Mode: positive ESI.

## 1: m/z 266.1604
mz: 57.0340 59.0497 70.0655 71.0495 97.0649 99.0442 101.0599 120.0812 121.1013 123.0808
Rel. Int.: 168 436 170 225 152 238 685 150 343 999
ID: Ion C11H24NO6+, likely [M+NH4]+ of C11H20O6; structure open. (p = 0.90). Retention 160 s.
Assigned peaks: 123.0808 = C8H11O+; 121.1013 = C9H13+; 101.0599 = C5H9O2+; 99.0442 = C5H7O2+; 97.0649 = C6H9O+; 71.0495 = C4H7O+; 59.0497 = C3H7O+; 57.0340 = C3H5O+

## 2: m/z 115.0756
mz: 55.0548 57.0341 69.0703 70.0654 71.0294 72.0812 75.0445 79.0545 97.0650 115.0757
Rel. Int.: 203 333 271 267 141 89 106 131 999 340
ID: The ion is best explained as C6H11O2+. Retention 160 s.
Assigned peaks: 115.0757 = C6H11O2+ precursor; 97.0650 = C6H9O+ loss of H2O; 79.0545 = C6H7+ loss of 2 H2O; 75.0445 = C3H7O2+ loss of C3H4; 69.0703 = C5H9+ loss of CH2O2; 57.0341 = C3H5O+ loss of C3H6O; 55.0548 = C4H7+ loss of C2H4O2

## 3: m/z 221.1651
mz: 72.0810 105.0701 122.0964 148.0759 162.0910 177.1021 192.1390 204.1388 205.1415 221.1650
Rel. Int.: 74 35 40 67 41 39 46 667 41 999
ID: Ion C13H21N2O+, likely [M+H]+ of C13H20N2O; structure open. (p = 0.88). Retention 161 s.
Assigned peaks: 221.1650 = C13H21N2O+ precursor; 204.1388 = C13H18NO+ loss of NH3; 192.1390 = C12H18NO+ loss of CH3N; 177.1021 = C10H13N2O+ loss of C3H8; 162.0910 = C10H12NO+ loss of C3H9N; 148.0759 = C9H10NO+ loss of C4H11N; 122.0964 = C8H12N+ loss of C5H9NO; 105.0701 = C8H9+; 72.0810 = C4H10N+

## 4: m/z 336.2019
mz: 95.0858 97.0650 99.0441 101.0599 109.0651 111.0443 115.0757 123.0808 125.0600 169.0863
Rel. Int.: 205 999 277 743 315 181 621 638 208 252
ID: Ion formula C15H30NO7+; adduct and structure open. (p = 0.98). Retention 161 s.
Assigned peaks: 169.0863 = C9H13O3+; 125.0600 = C7H9O2+; 123.0808 = C8H11O+; 115.0757 = C6H11O2+; 111.0443 = C6H7O2+; 109.0651 = C7H9O+; 101.0599 = C5H9O2+; 99.0441 = C5H7O2+; 97.0650 = C6H9O+; 95.0858 = C7H11+

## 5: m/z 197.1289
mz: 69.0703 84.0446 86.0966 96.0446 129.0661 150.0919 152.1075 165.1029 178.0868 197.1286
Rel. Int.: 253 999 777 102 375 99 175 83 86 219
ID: Ion formula C10H17N2O2+; adduct and structure open. Likely class: Carboxylic acids and derivatives. (p = 0.93). Retention 161 s.
Assigned peaks: 197.1286 = C10H17N2O2+ precursor; 165.1029 = C9H13N2O+ loss of CH4O; 152.1075 = C9H14NO+ loss of CH3NO; 150.0919 = C9H12NO+ loss of CH5NO; 129.0661 = C5H9N2O2+ loss of C5H8; 96.0446 = C5H6NO+; 86.0966 = C5H12N+; 84.0446 = C4H6NO+; 69.0703 = C5H9+

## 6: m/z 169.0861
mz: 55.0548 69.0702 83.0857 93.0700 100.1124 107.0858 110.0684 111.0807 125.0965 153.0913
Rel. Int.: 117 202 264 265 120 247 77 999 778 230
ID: Ion formula C9H13O3+; adduct and structure open. (p = 1.00). Retention 161 s.
Assigned peaks: 125.0965 = C8H13O+ loss of CO2; 111.0807 = C7H11O+ loss of C2H2O2; 107.0858 = C8H11+ loss of CH2O3; 93.0700 = C7H9+ loss of C2H4O3; 83.0857 = C6H11+ loss of C3H2O3; 69.0702 = C5H9+; 55.0548 = C4H7+

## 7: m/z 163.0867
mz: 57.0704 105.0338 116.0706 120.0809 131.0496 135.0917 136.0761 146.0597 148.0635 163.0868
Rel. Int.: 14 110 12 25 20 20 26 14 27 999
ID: Ion formula C9H11N2O+; adduct and structure open. (p = 0.97). Retention 162 s.
Assigned peaks: 163.0868 = C9H11N2O+ precursor; 148.0635 = C8H8N2O+•; 146.0597 = C9H8NO+ loss of NH3; 136.0761 = C8H10NO+ loss of HCN; 135.0917 = C8H11N2+ loss of CO; 120.0809 = C8H10N+ loss of HNCO; 105.0338 = C7H5O+ loss of C2H6N2

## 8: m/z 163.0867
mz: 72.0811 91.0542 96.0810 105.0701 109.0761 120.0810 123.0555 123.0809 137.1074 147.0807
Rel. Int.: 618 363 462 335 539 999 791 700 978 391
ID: Ion formula C9H11N2O+; adduct and structure open. (p = 0.92). Retention 162 s.
Assigned peaks: 123.0809 = C8H11O+ loss of CN2; 123.0555 = C6H7N2O+ loss of C3H4; 120.0810 = C8H10N+ loss of HNCO; 109.0761 = C6H9N2+ loss of C3H2O; 105.0701 = C8H9+ loss of CH2N2O; 96.0810 = C6H10N+ loss of C3HNO; 91.0542 = C7H7+ loss of C2H4N2O

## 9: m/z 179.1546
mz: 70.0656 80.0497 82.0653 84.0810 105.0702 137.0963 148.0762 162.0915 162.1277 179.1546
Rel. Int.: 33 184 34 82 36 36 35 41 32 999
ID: Ion formula C11H19N2+; adduct and structure open. (p = 0.99). Retention 162 s.
Assigned peaks: 179.1546 = C11H19N2+ precursor; 162.1277 = C11H16N+ loss of NH3; 105.0702 = C8H9+ loss of C3H10N2; 84.0810 = C5H10N+ loss of C6H9N; 82.0653 = C5H8N+ loss of C6H11N; 80.0497 = C5H6N+ loss of C6H13N; 70.0656 = C4H8N+

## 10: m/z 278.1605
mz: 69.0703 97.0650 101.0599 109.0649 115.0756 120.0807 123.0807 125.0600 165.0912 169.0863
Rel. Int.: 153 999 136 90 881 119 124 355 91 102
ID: Ion C12H24NO6+, likely [M+NH4]+ of C12H20O6; structure open. (p = 0.91). Retention 162 s.
Assigned peaks: 169.0863 = C9H13O3+; 165.0912 = C10H13O2+; 125.0600 = C7H9O2+; 123.0807 = C8H11O+; 115.0756 = C6H11O2+; 109.0649 = C7H9O+; 101.0599 = C5H9O2+; 97.0650 = C6H9O+; 69.0703 = C5H9+

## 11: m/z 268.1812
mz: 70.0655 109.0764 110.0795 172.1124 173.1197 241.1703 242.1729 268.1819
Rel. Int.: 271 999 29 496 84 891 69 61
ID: Ion formula C17H22N3+; adduct and structure open. (p = 0.99). Retention 162 s.
Assigned peaks: 268.1819 = C17H22N3+ precursor; 241.1703 = C16H21N2+ loss of HCN; 172.1124 = C12H14N+ loss of C5H8N2; 109.0764 = C6H9N2+; 70.0655 = C4H8N+

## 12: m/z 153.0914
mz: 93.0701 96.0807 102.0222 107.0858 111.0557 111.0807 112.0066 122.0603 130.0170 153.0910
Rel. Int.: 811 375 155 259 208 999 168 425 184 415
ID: Ion formula C9H13O2+; adduct and structure open. (p = 0.99). Retention 163 s.
Assigned peaks: 153.0910 = C9H13O2+ precursor; 111.0807 = C7H11O+ loss of C2H2O; 107.0858 = C8H11+ loss of CH2O2; 93.0701 = C7H9+ loss of C2H4O2

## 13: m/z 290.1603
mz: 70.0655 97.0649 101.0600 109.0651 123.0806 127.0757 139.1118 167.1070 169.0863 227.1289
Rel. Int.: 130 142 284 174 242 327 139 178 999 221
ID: Ion C13H24NO6+, likely [M+NH4]+ of C13H20O6; structure open. (p = 0.91). Retention 163 s.
Assigned peaks: 227.1289 = C12H19O4+ loss of CH5NO2; 169.0863 = C9H13O3+; 167.1070 = C10H15O2+; 139.1118 = C9H15O+; 127.0757 = C7H11O2+; 123.0806 = C8H11O+; 109.0651 = C7H9O+; 101.0600 = C5H9O2+; 97.0649 = C6H9O+

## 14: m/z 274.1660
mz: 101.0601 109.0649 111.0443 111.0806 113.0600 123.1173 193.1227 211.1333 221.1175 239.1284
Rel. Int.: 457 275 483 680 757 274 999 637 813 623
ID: Ion formula C13H24NO5+; adduct and structure open. (p = 1.00). Retention 163 s.
Assigned peaks: 239.1284 = C13H19O4+ loss of H2O + NH3; 221.1175 = C13H17O3+ loss of 2 H2O + NH3; 211.1333 = C12H19O3+ loss of CH5NO2; 193.1227 = C12H17O2+ loss of CH7NO3; 123.1173 = C9H15+; 113.0600 = C6H9O2+; 111.0806 = C7H11O+; 111.0443 = C6H7O2+; 109.0649 = C7H9O+; 101.0601 = C5H9O2+

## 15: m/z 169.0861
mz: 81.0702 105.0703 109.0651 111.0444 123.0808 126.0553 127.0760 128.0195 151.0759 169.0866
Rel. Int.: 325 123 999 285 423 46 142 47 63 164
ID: Ion formula C9H13O3+; adduct and structure open. (p = 1.00). Retention 164 s.
Assigned peaks: 169.0866 = C9H13O3+ precursor; 151.0759 = C9H11O2+ loss of H2O; 127.0760 = C7H11O2+ loss of C2H2O; 123.0808 = C8H11O+ loss of CH2O2; 111.0444 = C6H7O2+ loss of C3H6O; 109.0651 = C7H9O+ loss of C2H4O2; 105.0703 = C8H9+ loss of CH2O2 + H2O; 81.0702 = C6H9+ loss of C3H4O3

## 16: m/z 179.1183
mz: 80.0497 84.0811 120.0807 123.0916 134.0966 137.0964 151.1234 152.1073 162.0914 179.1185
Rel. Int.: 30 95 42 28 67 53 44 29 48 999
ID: Ion formula C10H15N2O+; adduct and structure open. (p = 0.99). Retention 164 s.
Assigned peaks: 179.1185 = C10H15N2O+ precursor; 162.0914 = C10H12NO+ loss of NH3; 152.1073 = C9H14NO+ loss of HCN; 151.1234 = C9H15N2+ loss of CO; 137.0964 = C9H13O+ loss of CH2N2; 134.0966 = C9H12N+ loss of CH3NO; 123.0916 = C7H11N2+ loss of C3H4O; 120.0807 = C8H10N+ loss of C2H5NO; 84.0811 = C5H10N+ loss of C5H5NO; 80.0497 = C5H6N+ loss of C5H9NO

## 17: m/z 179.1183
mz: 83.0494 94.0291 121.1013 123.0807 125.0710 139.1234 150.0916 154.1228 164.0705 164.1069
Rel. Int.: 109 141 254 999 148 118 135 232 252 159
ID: Ion formula C10H15N2O+; adduct and structure open. (p = 0.93). Retention 165 s.
Assigned peaks: 150.0916 = C9H12NO+ loss of CH3N; 125.0710 = C6H9N2O+ loss of C4H6; 123.0807 = C8H11O+ loss of C2H4N2; 121.1013 = C9H13+ loss of CH2N2O; 94.0291 = C5H4NO+ loss of C5H11N; 83.0494 = C5H7O+ loss of C5H8N2

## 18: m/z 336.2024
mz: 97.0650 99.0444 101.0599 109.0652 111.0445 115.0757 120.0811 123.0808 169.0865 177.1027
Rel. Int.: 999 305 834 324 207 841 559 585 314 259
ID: Ion formula C15H30NO7+; adduct and structure open. (p = 0.98). Retention 167 s.
Assigned peaks: 169.0865 = C9H13O3+; 123.0808 = C8H11O+; 115.0757 = C6H11O2+; 111.0445 = C6H7O2+; 109.0652 = C7H9O+; 101.0599 = C5H9O2+; 99.0444 = C5H7O2+; 97.0650 = C6H9O+

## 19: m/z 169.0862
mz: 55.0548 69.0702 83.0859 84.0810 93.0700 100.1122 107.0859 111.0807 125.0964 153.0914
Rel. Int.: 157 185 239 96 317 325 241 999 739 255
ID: Ion formula C9H13O3+; adduct and structure open. (p = 1.00). Retention 167 s.
Assigned peaks: 125.0964 = C8H13O+ loss of CO2; 111.0807 = C7H11O+ loss of C2H2O2; 107.0859 = C8H11+ loss of CH2O3; 93.0700 = C7H9+ loss of C2H4O3; 83.0859 = C6H11+ loss of C3H2O3; 69.0702 = C5H9+; 55.0548 = C4H7+

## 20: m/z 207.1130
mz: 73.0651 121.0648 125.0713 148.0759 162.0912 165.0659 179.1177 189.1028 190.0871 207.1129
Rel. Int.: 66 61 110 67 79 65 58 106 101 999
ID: Ion C11H15N2O2+, likely [M+H]+ of C11H14N2O2; structure open. (p = 0.83). Retention 167 s.
Assigned peaks: 207.1129 = C11H15N2O2+ precursor; 190.0871 = C11H12NO2+ loss of NH3; 189.1028 = C11H13N2O+ loss of H2O; 179.1177 = C10H15N2O+ loss of CO; 165.0659 = C8H9N2O2+ loss of C3H6; 162.0912 = C10H12NO+ loss of CH3NO; 148.0759 = C9H10NO+ loss of C2H5NO; 125.0713 = C6H9N2O+ loss of C5H6O; 121.0648 = C8H9O+ loss of C3H6N2O; 73.0651 = C4H9O+

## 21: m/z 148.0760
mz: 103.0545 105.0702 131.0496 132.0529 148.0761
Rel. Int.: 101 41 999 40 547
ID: Ion formula C9H10NO+; adduct and structure open. Likely class: Cinnamic acids and derivatives. (p = 1.00). Retention 168 s.
Assigned peaks: 148.0761 = C9H10NO+ precursor; 131.0496 = C9H7O+ loss of NH3; 105.0702 = C8H9+ loss of HNCO; 103.0545 = C8H7+ loss of CH3NO

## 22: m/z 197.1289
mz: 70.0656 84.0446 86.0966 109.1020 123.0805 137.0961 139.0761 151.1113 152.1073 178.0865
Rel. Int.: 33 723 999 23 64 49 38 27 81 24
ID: Ion formula C10H17N2O2+; adduct and structure open. Likely class: Carboxylic acids and derivatives. (p = 0.93). Retention 168 s.
Assigned peaks: 152.1073 = C9H14NO+ loss of CH3NO; 137.0961 = C9H13O+ loss of CH4N2O; 123.0805 = C8H11O+ loss of C2H6N2O; 86.0966 = C5H12N+; 84.0446 = C4H6NO+

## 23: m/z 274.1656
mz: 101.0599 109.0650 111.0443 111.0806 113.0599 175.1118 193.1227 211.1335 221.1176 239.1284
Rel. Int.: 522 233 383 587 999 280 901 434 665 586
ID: Ion C13H24NO5+, likely [M+NH4]+ of C13H20O5; structure open. (p = 0.97). Retention 169 s.
Chance of each structure for C13H20O5 [M+NH4]+: 37% CC1CC(C)(C2OC(=O)C(C)C(O)C2C)OC1=O; 8% CC(=O)C1(C)CC2(O)CC(C)(C(C)=O)OC2(C)O1; 55% other
Assigned peaks: 239.1284 = C13H19O4+ loss of H2O + NH3; 221.1176 = C13H17O3+ loss of 2 H2O + NH3; 211.1335 = C12H19O3+ loss of CH5NO2; 193.1227 = C12H17O2+ loss of CH7NO3; 175.1118 = C12H15O+ loss of CH9NO4; 113.0599 = C6H9O2+; 111.0806 = C7H11O+; 111.0443 = C6H7O2+; 109.0650 = C7H9O+; 101.0599 = C5H9O2+

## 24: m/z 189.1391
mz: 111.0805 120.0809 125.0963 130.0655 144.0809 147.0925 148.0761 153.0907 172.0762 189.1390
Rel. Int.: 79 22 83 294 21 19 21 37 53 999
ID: Ion formula C12H17N2+; adduct and structure open. (p = 0.91). Retention 169 s.
Assigned peaks: 189.1390 = C12H17N2+ precursor; 147.0925 = C9H11N2+ loss of C3H6; 144.0809 = C10H10N+ loss of C2H7N; 130.0655 = C9H8N+ loss of C3H9N; 120.0809 = C8H10N+ loss of C4H7N

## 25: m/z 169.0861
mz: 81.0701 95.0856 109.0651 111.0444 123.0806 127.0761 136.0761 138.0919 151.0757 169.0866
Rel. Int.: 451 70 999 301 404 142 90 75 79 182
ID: Ion formula C9H13O3+; adduct and structure open. (p = 1.00). Retention 169 s.
Assigned peaks: 169.0866 = C9H13O3+ precursor; 151.0757 = C9H11O2+ loss of H2O; 127.0761 = C7H11O2+ loss of C2H2O; 123.0806 = C8H11O+ loss of CH2O2; 111.0444 = C6H7O2+ loss of C3H6O; 109.0651 = C7H9O+ loss of C2H4O2; 95.0856 = C7H11+ loss of C2H2O3; 81.0701 = C6H9+ loss of C3H4O3

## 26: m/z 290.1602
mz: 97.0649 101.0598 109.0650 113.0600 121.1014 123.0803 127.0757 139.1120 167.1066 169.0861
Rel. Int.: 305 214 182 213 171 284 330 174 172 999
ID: Ion C13H24NO6+, likely [M+NH4]+ of C13H20O6; structure open. (p = 0.91). Retention 170 s.
Assigned peaks: 169.0861 = C9H13O3+; 167.1066 = C10H15O2+; 139.1120 = C9H15O+; 127.0757 = C7H11O2+; 123.0803 = C8H11O+; 121.1014 = C9H13+; 113.0600 = C6H9O2+; 109.0650 = C7H9O+; 101.0598 = C5H9O2+; 97.0649 = C6H9O+

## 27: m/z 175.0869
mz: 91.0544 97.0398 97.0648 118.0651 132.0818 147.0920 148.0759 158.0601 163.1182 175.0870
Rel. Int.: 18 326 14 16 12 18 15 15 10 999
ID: Ion formula C10H11N2O+; adduct and structure open. (p = 1.00). Retention 171 s.
Assigned peaks: 175.0870 = C10H11N2O+ precursor; 158.0601 = C10H8NO+ loss of NH3; 148.0759 = C9H10NO+ loss of HCN; 147.0920 = C9H11N2+ loss of CO; 118.0651 = C8H8N+ loss of C2H3NO; 97.0648 = C6H9O+ loss of C4H2N2; 97.0398 = C4H5N2O+ loss of C6H6; 91.0544 = C7H7+ loss of C3H4N2O

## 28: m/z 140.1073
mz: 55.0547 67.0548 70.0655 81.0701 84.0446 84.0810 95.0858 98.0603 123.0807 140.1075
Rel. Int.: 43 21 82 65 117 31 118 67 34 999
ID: Ion formula C8H14NO+; adduct and structure open. (p = 0.98). Retention 171 s.
Assigned peaks: 140.1075 = C8H14NO+ precursor; 123.0807 = C8H11O+ loss of NH3; 98.0603 = C5H8NO+ loss of C3H6; 95.0858 = C7H11+ loss of CH3NO; 84.0810 = C5H10N+ loss of C3H4O; 84.0446 = C4H6NO+ loss of C4H8; 81.0701 = C6H9+ loss of C2H5NO; 70.0655 = C4H8N+ loss of C4H6O; 67.0548 = C5H7+ loss of C3H7NO; 55.0547 = C4H7+ loss of C4H7NO

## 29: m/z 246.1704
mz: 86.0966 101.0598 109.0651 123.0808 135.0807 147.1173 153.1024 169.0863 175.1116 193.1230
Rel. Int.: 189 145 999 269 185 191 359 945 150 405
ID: Ion C12H24NO4+, likely [M+NH4]+ of C12H20O4; structure open. (p = 0.94). Retention 174 s.
Assigned peaks: 193.1230 = C12H17O2+ loss of 2 H2O + NH3; 175.1116 = C12H15O+ loss of H9NO3; 169.0863 = C9H13O3+ loss of C3H11NO; 147.1173 = C11H15+ loss of CH9NO4; 135.0807 = C9H11O+; 123.0808 = C8H11O+; 109.0651 = C7H9O+; 101.0598 = C5H9O2+

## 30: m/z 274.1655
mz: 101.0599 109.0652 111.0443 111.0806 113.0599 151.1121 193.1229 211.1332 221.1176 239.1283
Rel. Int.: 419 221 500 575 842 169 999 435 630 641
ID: Ion formula C13H24NO5+; adduct and structure open. (p = 1.00). Retention 174 s.
Assigned peaks: 239.1283 = C13H19O4+ loss of H2O + NH3; 221.1176 = C13H17O3+ loss of 2 H2O + NH3; 211.1332 = C12H19O3+ loss of CH5NO2; 193.1229 = C12H17O2+ loss of CH7NO3; 151.1121 = C10H15O+; 113.0599 = C6H9O2+; 111.0806 = C7H11O+; 111.0443 = C6H7O2+; 109.0652 = C7H9O+; 101.0599 = C5H9O2+

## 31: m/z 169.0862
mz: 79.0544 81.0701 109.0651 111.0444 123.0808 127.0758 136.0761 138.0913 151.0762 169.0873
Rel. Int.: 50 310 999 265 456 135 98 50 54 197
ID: Ion formula C9H13O3+; adduct and structure open. (p = 1.00). Retention 175 s.
Assigned peaks: 169.0873 = C9H13O3+ precursor; 151.0762 = C9H11O2+ loss of H2O; 127.0758 = C7H11O2+ loss of C2H2O; 123.0808 = C8H11O+ loss of CH2O2; 111.0444 = C6H7O2+ loss of C3H6O; 109.0651 = C7H9O+ loss of C2H4O2; 81.0701 = C6H9+ loss of C3H4O3; 79.0544 = C6H7+ loss of C3H6O3

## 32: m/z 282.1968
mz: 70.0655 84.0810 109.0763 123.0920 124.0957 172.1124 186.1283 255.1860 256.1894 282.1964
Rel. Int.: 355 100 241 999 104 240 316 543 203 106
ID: Ion formula C18H24N3+; adduct and structure open. (p = 0.96). Retention 175 s.
Assigned peaks: 282.1964 = C18H24N3+ precursor; 255.1860 = C17H23N2+ loss of HCN; 186.1283 = C13H16N+ loss of C5H8N2; 172.1124 = C12H14N+; 123.0920 = C7H11N2+; 109.0763 = C6H9N2+; 84.0810 = C5H10N+; 70.0655 = C4H8N+

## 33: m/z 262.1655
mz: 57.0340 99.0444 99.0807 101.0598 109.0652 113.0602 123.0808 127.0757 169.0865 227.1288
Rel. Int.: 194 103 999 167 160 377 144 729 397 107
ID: Ion C12H24NO5+, likely [M+NH4]+ of C12H20O5; structure open. (p = 0.97). Retention 176 s.
Assigned peaks: 227.1288 = C12H19O4+ loss of H2O + NH3; 169.0865 = C9H13O3+ loss of C3H11NO2; 127.0757 = C7H11O2+; 123.0808 = C8H11O+; 113.0602 = C6H9O2+; 109.0652 = C7H9O+; 101.0598 = C5H9O2+; 99.0807 = C6H11O+; 99.0444 = C5H7O2+; 57.0340 = C3H5O+

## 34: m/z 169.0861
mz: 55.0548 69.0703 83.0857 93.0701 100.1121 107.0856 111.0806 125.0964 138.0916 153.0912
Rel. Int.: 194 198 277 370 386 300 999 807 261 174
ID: Ion formula C9H13O3+; adduct and structure open. (p = 1.00). Retention 176 s.
Assigned peaks: 125.0964 = C8H13O+ loss of CO2; 111.0806 = C7H11O+ loss of C2H2O2; 107.0856 = C8H11+ loss of CH2O3; 93.0701 = C7H9+ loss of C2H4O3; 83.0857 = C6H11+ loss of C3H2O3; 69.0703 = C5H9+; 55.0548 = C4H7+

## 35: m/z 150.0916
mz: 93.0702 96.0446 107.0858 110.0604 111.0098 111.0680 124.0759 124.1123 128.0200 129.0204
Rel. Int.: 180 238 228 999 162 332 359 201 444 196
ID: Ion formula C9H12NO+; adduct and structure open. (p = 0.93). Retention 176 s.
Assigned peaks: 124.0759 = C7H10NO+ loss of C2H2; 110.0604 = C6H8NO+ loss of C3H4; 107.0858 = C8H11+ loss of HNCO; 96.0446 = C5H6NO+ loss of C4H6; 93.0702 = C7H9+ loss of C2H3NO

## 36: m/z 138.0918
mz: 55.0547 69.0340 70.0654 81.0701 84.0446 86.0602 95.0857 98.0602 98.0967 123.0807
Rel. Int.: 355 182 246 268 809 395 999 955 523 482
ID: Ion formula C8H12NO+; adduct and structure open. (p = 0.98). Retention 177 s.
Assigned peaks: 98.0602 = C5H8NO+ loss of C3H4; 95.0857 = C7H11+ loss of HNCO; 86.0602 = C4H8NO+ loss of C4H4; 84.0446 = C4H6NO+ loss of C4H6; 81.0701 = C6H9+ loss of C2H3NO; 70.0654 = C4H8N+ loss of C4H4O; 69.0340 = C4H5O+ loss of C4H7N; 55.0547 = C4H7+ loss of C4H5NO

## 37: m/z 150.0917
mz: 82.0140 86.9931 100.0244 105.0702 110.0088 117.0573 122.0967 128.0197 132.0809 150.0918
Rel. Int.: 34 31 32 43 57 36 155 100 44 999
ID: Ion formula C9H12NO+; adduct and structure open. (p = 0.96). Retention 177 s.
Assigned peaks: 150.0918 = C9H12NO+ precursor; 132.0809 = C9H10N+ loss of H2O; 122.0967 = C8H12N+ loss of CO; 117.0573 = C8H7N+•; 105.0702 = C8H9+ loss of CH3NO

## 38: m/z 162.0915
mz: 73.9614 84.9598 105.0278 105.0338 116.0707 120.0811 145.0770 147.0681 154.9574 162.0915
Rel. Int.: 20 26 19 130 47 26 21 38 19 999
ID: Ion C10H12NO+, likely [M+H]+ of C10H11NO; structure open. (p = 0.93). Retention 178 s.
Chance of each structure for C10H11NO [M+H]+: 5% C=CCNC=C1C=CC=CC1=O; 5% 3-methylimino-1-phenylpropan-1-one, CN=CCC(=O)c1ccccc1; 4% N-propylidenebenzamide, CCC=NC(=O)c1ccccc1; 86% other
Assigned peaks: 162.0915 = C10H12NO+ precursor; 147.0681 = C9H9NO+•; 120.0811 = C8H10N+ loss of C2H2O; 105.0338 = C7H5O+ loss of C3H7N

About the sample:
Species: Homo sapiens
Acquired on: Q Exactive
Material: tooth crown (enamel and dentin)
Treatment: hydrogen peroxide bleaching
Method: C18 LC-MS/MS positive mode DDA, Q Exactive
Title: phase 3 300 human teeth samples
Accession: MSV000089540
